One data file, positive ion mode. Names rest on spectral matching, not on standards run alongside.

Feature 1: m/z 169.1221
Main peaks [over 10%]: 55.0546 [C4H7+] 57.0338 [C3H5O+] 57.0701 [C4H9+] 67.0543 [C5H7+] 69.0699 [C5H9+] 71.0491 [C4H7O+] 72.0445 79.0543 [C6H7+] 81.0699 [C6H9+] 95.0491 [C6H7O+] 95.0855 [C7H11+] 105.0699 [C8H9+] 107.0853 [C8H11+] 109.0648 [C7H9O+] 109.1011 [C8H13+] 123.0804 [C8H11O+] 123.1169 [C9H15+] 133.1012 [C10H13+]
ID: Precursor ion composition C10H17O2+; no structure assigned. Retention time: 0.2 min.

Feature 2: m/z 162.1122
Main peaks [over 10%]: 60.0810 [C3H10N+] 85.0284 [C4H5O2+] 102.0914 [C5H12NO+] 103.0389 [C4H7O3+] 162.1124 [precursor]
Other peaks [up to 10%]: 56.0498 57.0338 [C3H5O+] 58.0656 84.0444 [C4H6NO+] 116.0705 [C5H10NO2+] 130.0498 145.0495
ID: The ion is C7H16NO3+. Confidence 1.00. Retention time: 0.3 min.

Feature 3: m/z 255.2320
Main peaks [over 10%]: 55.0546 [C4H7+] 57.0702 [C4H9+] 67.0543 [C5H7+] 69.0700 [C5H9+] 71.0856 [C5H11+] 81.0699 [C6H9+] 83.0855 [C6H11+] 93.0699 [C7H9+] 95.0856 [C7H11+] 97.1013 [C7H13+] 107.0854 [C8H11+] 109.1011 [C8H13+] 121.1012 [C9H13+] 130.1590 149.1325 195.1381 219.2108 [C16H27+] 237.2214 [C16H29O+]
ID: The ion is C16H31O2+. Confidence 1.00. Retention time: 0.8 min.

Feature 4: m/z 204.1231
Main peaks [over 10%]: 60.0810 [C3H10N+] 85.0284 [C4H5O2+] 204.1230 [precursor]
Other peaks [up to 10%]: 57.0338 144.1019 145.0495 [C6H9O4+]
ID: The ion is C9H18NO4+. Confidence 1.00. Retention time: 0.3 min.

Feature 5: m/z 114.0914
Main peaks [over 10%]: 79.0543 [C6H7+] 114.0914 [precursor]
Other peaks [up to 10%]: 55.0181 [C3H3O+] 55.0545 [C4H7+] 67.0542 [C5H7+] 68.0496 [C4H6N+] 69.0700 [C5H9+] 71.0856 [C5H11+] 72.0443 [C3H6NO+] 72.0807 [C4H10N+] 72.9372 86.0600 [C4H8NO+] 86.0712 86.0965 [C5H12N+] 90.9476 96.0808 [C6H10N+] 97.0648 [C6H9O+] 104.0821
ID: The ion is C6H12NO+. Confidence 1.00. Retention time: 0.6 min.

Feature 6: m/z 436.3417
Main peaks [over 10%]: 71.0855 [C5H11+] 149.0233 [C8H5O3+] 167.0339 [C8H7O4+]
Other peaks [up to 10%]: 57.0700 [C4H9+] 70.0650 84.0443 84.0808 86.0960 104.1067 110.0708 149.8877 150.0580 169.9857 176.8579 185.9595
ID: C26H46NO4+; most likely C26H42O4 as [M+NH4]+. No structure assigned. Likely class: Benzene and substituted derivatives. Confidence 0.91. Retention time: 0.4 min.
Chance of each structure for C26H42O4 [M+NH4]+: Dinonyl phthalate, CCCCCCCCCOC(=O)c1ccccc1C(=O)OCCCCCCCCC, p=11% | Octyl decyl phthalate, CCCCCCCCCCOC(=O)c1ccccc1C(=O)OCCCCCCCC, p=5% | 1-O-heptyl 2-O-undecyl benzene-1,2-dicarboxylate, CCCCCCCCCCCOC(=O)c1ccccc1C(=O)OCCCCCCC, p=4% | bis(2-ethylheptyl) benzene-1,2-dicarboxylate, CCCCCC(CC)COC(=O)c1ccccc1C(=O)OCC(CC)CCCCC, p=3% | other, p=77%

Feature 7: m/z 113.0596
Main peaks [over 10%]: 67.0544 [C5H7+] 69.0336 [C4H5O+] 70.0288 95.0855 96.0080 113.0597 [precursor]
Other peaks [up to 10%]: 53.0026 [C3HO+] 55.0182 57.0338 [C3H5O+] 67.0180 67.0292 68.0495 69.0700 [C5H9+] 71.0492 [C4H7O+] 85.0647 93.0700 95.0239 95.0492 [C6H7O+]
ID: The ion is C6H9O2+. Confidence 1.00. Retention time: 0.2 min.
Chance of each structure for C6H10O3 [M+H-H2O]+: (Hydroxyethyl)methacrylate, C=C(C)C(=O)OCCO, p=14% | other, p=86%

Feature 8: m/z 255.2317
Main peaks [over 10%]: 55.0546 [C4H7+] 57.0702 [C4H9+] 67.0543 [C5H7+] 69.0700 [C5H9+] 71.0856 [C5H11+] 81.0699 [C6H9+] 83.0855 [C6H11+] 93.0698 [C7H9+] 95.0855 [C7H11+] 97.0648 [C6H9O+] 97.1011 [C7H13+] 107.0854 [C8H11+] 109.1012 [C8H13+] 121.1011 [C9H13+] 135.1168 [C10H15+] 149.1323 219.2108 [C16H27+] 237.2212 [C16H29O+]
ID: The ion is C16H31O2+. Likely class: Fatty Acyls. Confidence 1.00. Retention time: 0.2 min.

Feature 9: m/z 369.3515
Main peaks [over 10%]: 55.0545 [C4H7+] 57.0702 [C4H9+] 67.0544 [C5H7+] 69.0699 [C5H9+] 81.0699 [C6H9+] 83.0854 [C6H11+] 84.0809 93.0699 [C7H9+] 95.0854 [C7H11+] 105.0699 [C8H9+] 107.0853 [C8H11+] 109.1015 [C8H13+] 119.0855 [C9H11+] 135.1165 [C10H15+] 147.1170 [C11H15+] 161.1326 [C12H17+] 175.1485 [C13H19+] 369.3513 [precursor]
ID: Precursor ion composition C27H45+; no structure assigned. Retention time: 0.7 min.

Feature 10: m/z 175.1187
Main peaks [over 10%]: 60.0559 70.0652 [C4H8N+] 116.0706 [C5H10NO2+] 130.0975 [C5H12N3O+] 158.0924 [C6H12N3O2+] 175.1189 [precursor]
Other peaks [up to 10%]: 71.0490 [C4H7O+] 72.0808 [C4H10N+] 112.0869 [C5H10N3+] 157.1084
ID: Putatively Arginine (C6H14N4O2, [M+H]+): N=C(N)NCCCC(N)C(=O)O. Retention time: 0.3 min.

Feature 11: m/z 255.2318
Main peaks [over 10%]: 55.0546 [C4H7+] 57.0702 [C4H9+] 67.0544 [C5H7+] 69.0700 [C5H9+] 71.0856 [C5H11+] 81.0699 [C6H9+] 83.0855 [C6H11+] 93.0698 [C7H9+] 95.0855 [C7H11+] 97.1012 [C7H13+] 107.0855 [C8H11+] 109.1012 [C8H13+] 121.1011 [C9H13+] 130.1590 135.1169 [C10H15+] 149.1325 195.1381 219.2106 [C16H27+]
ID: [M+H-H2O]+ of 16-hydroxypalmitic acid (C16H32O3); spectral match. O=C(O)CCCCCCCCCCCCCCCO Chain, branch and double-bond positions are not determined. Retention time: 0.6 min.

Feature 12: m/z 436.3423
Main peaks [over 10%]: 71.0857 [C5H11+] 149.0233 [C8H5O3+] 167.0339 [C8H7O4+]
Other peaks [up to 10%]: 57.0702 [C4H9+] 70.0654 121.0286 279.1597 429.9113
ID: C26H46NO4+; most likely C26H42O4 as [M+NH4]+. No structure assigned. Likely class: Benzene and substituted derivatives. Confidence 0.98. Retention time: 0.8 min.

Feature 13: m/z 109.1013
Main peaks [over 10%]: 67.0544 [C5H7+] 79.0543 [C6H7+] 81.0700 [C6H9+] 109.1013 [precursor]
Other peaks [up to 10%]: 53.0391 [C4H5+] 55.0546 [C4H7+] 60.9579 65.0387 69.0700 [C5H9+] 77.0011 77.0063 81.0335 82.0651 86.0064 86.0115 91.0542 107.0857
ID: The ion is C8H13+. Confidence 1.00. Retention time: 0.8 min.

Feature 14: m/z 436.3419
Main peaks [over 10%]: 57.0702 [C4H9+] 71.0856 [C5H11+] 149.0233 [C8H5O3+] 167.0337 [C8H7O4+]
Other peaks [up to 10%]: 56.0055 70.0652 76.0216 84.0443 84.0810 86.0966 111.0440 [C6H7O2+] 179.0490 187.9956 385.2592
ID: C26H46NO4+; most likely C26H42O4 as [M+NH4]+. No structure assigned. Likely class: Benzene and substituted derivatives. Confidence 0.99. Retention time: 0.6 min.

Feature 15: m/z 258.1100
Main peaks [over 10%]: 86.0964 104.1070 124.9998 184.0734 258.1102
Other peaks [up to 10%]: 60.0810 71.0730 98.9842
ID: Unassigned. Retention time: 0.3 min.

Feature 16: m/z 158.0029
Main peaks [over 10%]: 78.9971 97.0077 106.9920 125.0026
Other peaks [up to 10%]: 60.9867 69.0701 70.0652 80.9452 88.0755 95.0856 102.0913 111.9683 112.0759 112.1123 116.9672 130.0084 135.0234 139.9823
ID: Unassigned. Retention time: 0.9 min.

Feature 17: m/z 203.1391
Main peaks [over 10%]: 55.0546 [C4H7+] 69.0700 [C5H9+] 86.0965 [C5H12N+] 112.1121 [C7H14N+] 125.0964 [C8H13O+] 129.1386 [C7H17N2+] 130.9666 132.1019 [C6H14NO2+]
Other peaks [up to 10%]: 67.0543 [C5H7+] 72.0809 [C4H10N+] 81.0699 [C6H9+] 83.0854 [C6H11+] 84.0808 [C5H10N+] 91.0543 [C7H7+] 97.1013 [C7H13+] 107.9503 128.9510 148.9770
ID: C9H19N2O3+; most likely C9H18N2O3 as [M+H]+. No structure assigned. Confidence 0.98. Retention time: 0.8 min.
Chance of each structure for C9H18N2O3 [M+H]+: Ala-Leu, CC(C)CC(NC(=O)C(C)N)C(=O)O, p=17% | Ala-Ile, CCC(C)C(NC(=O)C(C)N)C(=O)O, p=5% | other, p=78%

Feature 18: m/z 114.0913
Main peaks [over 10%]: 79.0542 [C6H7+] 114.0913 [precursor]
Other peaks [up to 10%]: 55.0181 [C3H3O+] 55.0545 [C4H7+] 67.0542 [C5H7+] 68.0496 [C4H6N+] 69.0700 [C5H9+] 70.0369 71.0321 72.0444 [C3H6NO+] 72.0808 [C4H10N+] 72.9371 86.0712 86.0963 [C5H12N+] 90.9478 96.0807 [C6H10N+] 97.0648 [C6H9O+] 104.0819
ID: The ion is C6H12NO+. Confidence 1.00. Retention time: 0.4 min.

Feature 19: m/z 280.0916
Main peaks [over 10%]: 86.0964 [C5H12N+] 104.1069 [C5H14NO+ choline] 221.0185 [C5H11NaO6P+] 280.0919 [precursor]
Other peaks [up to 10%]: 60.0811 [C3H10N+ protonated trimethylamine] 71.0729 146.9819 [C2H5NaO4P+] 176.9923 [C3H7NaO5P+]
ID: Level 2: Glycero-3-phosphocholine | C8H20NO6P | [M+Na]+ | C[N+](C)(C)CCOP(=O)([O-])OCC(O)CO. Retention time: 0.2 min.

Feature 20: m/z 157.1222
Main peaks [over 10%]: 55.0545 [C4H7+] 57.0338 [C3H5O+] 57.0702 [C4H9+] 67.0543 [C5H7+] 69.0699 [C5H9+] 71.0856 [C5H11+] 79.0542 [C6H7+] 81.0699 [C6H9+] 83.0491 [C5H7O+] 83.0855 [C6H11+] 93.0699 [C7H9+] 95.0855 [C7H11+] 97.0648 [C6H9O+] 97.1012 [C7H13+] 121.1011 [C9H13+] 139.1117 [C9H15O+] 157.1222 [precursor]
Other peaks [up to 10%]: 71.0491 [C4H7O+]
ID: C9H17O2+; most likely C9H16O2 as [M+H]+. No structure assigned. Confidence 0.95. Retention time: 0.2 min.
Chance of each structure for C9H16O2 [M+H]+: Hept-trans-2-en-1-yl acetate, CCCCC=CCOC(C)=O, p=7% | hex-2-en-1-yl propanoate, CCCC=CCOC(=O)CC, p=6% | Delta-nonalactone, CCCCC1CCCC(=O)O1, p=4% | Allyl hexanoate, C=CCOC(=O)CCCCC, p=3% | other, p=80%

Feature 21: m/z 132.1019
Main peaks [over 10%]: 86.0964 [C5H12N+] 90.0550 [C3H8NO2+]
Other peaks [up to 10%]: 69.0701 [C5H9+] 90.9033 99.0033 122.0193 132.1014 [precursor]
ID: C6H14NO2+; most likely C6H13NO2 as [M+H]+. No structure assigned. Likely class: Carboxylic acids and derivatives. Confidence 0.99. Retention time: 0.7 min.
Chance of each structure for C6H13NO2 [M+H]+: Leucine, CC(C)CC(N)C(=O)O, p=21% | Isoleucine, CCC(C)C(N)C(=O)O, p=13% | Norleucine, CCCCC(N)C(=O)O, p=3% | other, p=63%

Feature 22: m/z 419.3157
Main peaks [over 10%]: 57.0702 [C4H9+] 71.0856 [C5H11+] 85.1012 [C6H13+] 149.0234 [C8H5O3+]
Other peaks [up to 10%]: 53.0026 70.0651 72.0808 74.8817 86.0963 88.9839 117.9146 157.1330 167.0344 289.7813
ID: Formula only (level 4): ion C26H43O4+; adduct uncertain. Retention time: 0.8 min.

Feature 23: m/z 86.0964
Main peaks [over 10%]: 57.0576 69.0700 [C5H9+] 86.0964 [precursor]
Other peaks [up to 10%]: 53.0026 53.9978 56.0498 [C3H6N+] 58.0654 [C3H8N+] 67.0543 69.0336 71.0731
ID: The ion is C5H12N+. Confidence 1.00. Retention time: 0.3 min.

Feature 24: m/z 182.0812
Main peaks [over 10%]: 91.0542 [C7H7+] 95.0491 [C6H7O+] 119.0491 [C8H7O+] 123.0440 [C7H7O2+] 136.0757 [C8H10NO+] 147.0440 [C9H7O2+] 165.0546 [C9H9O3+]
Other peaks [up to 10%]: 103.0544 [C8H7+] 107.0491 [C7H7O+] 118.0648 [C8H8N+] 121.0647 [C8H9O+] 182.0809 [precursor]
ID: Putatively Tyrosine (C9H11NO3, [M+H]+): NC(Cc1ccc(O)cc1)C(=O)O No standard was run, so an isomer is possible. Retention time: 0.3 min.

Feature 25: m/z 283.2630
Main peaks [over 10%]: 55.0546 [C4H7+] 57.0702 [C4H9+] 67.0544 [C5H7+] 69.0700 [C5H9+] 71.0855 [C5H11+] 79.0543 [C6H7+] 81.0700 [C6H9+] 83.0856 [C6H11+] 85.1012 [C6H13+] 93.0698 [C7H9+] 95.0855 [C7H11+] 97.1012 [C7H13+] 107.0857 [C8H11+] 109.1013 [C8H13+] 121.1012 [C9H13+] 135.1169 [C10H15+] 151.0615 247.2421 [C18H31+]
ID: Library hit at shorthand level: FA 18:1 | C18H34O2 | [M+H]+. Retention time: 0.8 min.

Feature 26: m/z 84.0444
Main peaks [over 10%]: 56.0498 [C3H6N+] 84.0444 [precursor]
Other peaks [up to 10%]: 53.0026 55.0546 67.0544
ID: The ion is C4H6NO+. May be an in-source fragment. Confidence 0.99. Retention time: 0.3 min.

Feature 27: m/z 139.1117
Main peaks [over 10%]: 55.0182 [C3H3O+] 55.0545 [C4H7+] 57.0338 [C3H5O+] 67.0543 [C5H7+] 69.0336 [C4H5O+] 69.0699 [C5H9+] 79.0543 [C6H7+] 81.0699 [C6H9+] 83.0491 [C5H7O+] 91.0541 [C7H7+] 93.0699 [C7H9+] 95.0493 [C6H7O+] 95.0854 [C7H11+] 97.0648 [C6H9O+] 111.0803 [C7H11O+] 121.0645 121.1011 [C9H13+] 139.1117 [precursor]
ID: The ion is C9H15O+. Confidence 1.00. Retention time: 0.2 min.

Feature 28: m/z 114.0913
Main peaks [over 10%]: 79.0543 [C6H7+] 114.0913 [precursor]
Other peaks [up to 10%]: 55.0181 [C3H3O+] 55.0546 [C4H7+] 67.0544 [C5H7+] 68.0496 [C4H6N+] 69.0700 [C5H9+] 71.0855 [C5H11+] 72.0445 [C3H6NO+] 72.0809 [C4H10N+] 72.9372 86.0600 [C4H8NO+] 86.0713 86.0965 [C5H12N+] 90.9478 96.0808 [C6H10N+] 97.0648 [C6H9O+]
ID: C6H12NO+; most likely C6H11NO as [M+H]+. No structure assigned. Confidence 0.77. Retention time: 0.7 min.
Chance of each structure: Caprolactam, OC1=NCCCCC1 as [M+H]+, p=36% | Aminocaproic acid, NCCCCCC(=O)O as [M+H-H2O]+, p=4% | other, p=60%

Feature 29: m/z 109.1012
Main peaks [over 10%]: 67.0544 [C5H7+] 79.0543 [C6H7+] 81.0699 [C6H9+] 109.1012 [precursor]
Other peaks [up to 10%]: 53.0389 [C4H5+] 55.0546 [C4H7+] 65.0387 69.0699 81.0335 91.0544 107.0854
ID: The ion is C8H13+. Confidence 1.00. Retention time: 0.4 min.

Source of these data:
MS platform: Q Exactive
Preparation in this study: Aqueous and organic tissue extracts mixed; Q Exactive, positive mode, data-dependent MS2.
This injection: method: Q Exactive, positive mode, ddMS2; run type: pooled QC
Study: Mice GIMap Oesophagus Positive
